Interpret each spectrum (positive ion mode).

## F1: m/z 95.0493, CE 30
strong (>30%): 95.0492 [C6H7O+ precursor]
medium (5-30%): 53.0389 [C4H5+]
weak (<5%): 89.9277 77.0389 [C6H5+] 67.0546 [C5H7+] 65.9103
Result: Composition C6H7O+; not identified further. Estimated probability 0.99. It comes off at 11.4 min.

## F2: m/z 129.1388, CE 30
strong (>30%): 129.1388 [C7H17N2+ precursor] 112.1122 [C7H14N+]
medium (5-30%): 111.0913 84.0807 [C5H10N+] 72.0808 [C4H10N+] 61.0110 58.0655 [C3H8N+] 57.0452 [C2H5N2+]
weak (<5%): 109.0354
Result: Likely formula C7H16N2 ([M+H]+, ion C7H17N2+). Class: Organonitrogen compounds. Estimated probability 0.93. It comes off at 11.4 min.
Structure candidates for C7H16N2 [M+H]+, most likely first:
  3-pyrrolidin-1-ylpropan-1-amine, NCCCN1CCCC1: 23%
  other: 77%

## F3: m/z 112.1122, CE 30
strong (>30%): 112.1122 [C7H14N+ precursor] 84.0808 [C5H10N+]
weak (<5%): 107.0014
Result: Composition C7H14N+; not identified further. Estimated probability 1.00. It comes off at 11.4 min.

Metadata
Organism or sample type: Arabidopsis thaliana
Acquired on: Thermo Q Exactive HF hybrid Orbitrap
Run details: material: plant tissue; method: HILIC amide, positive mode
Study: Arabidopsis Nit1 knockout metabolomics
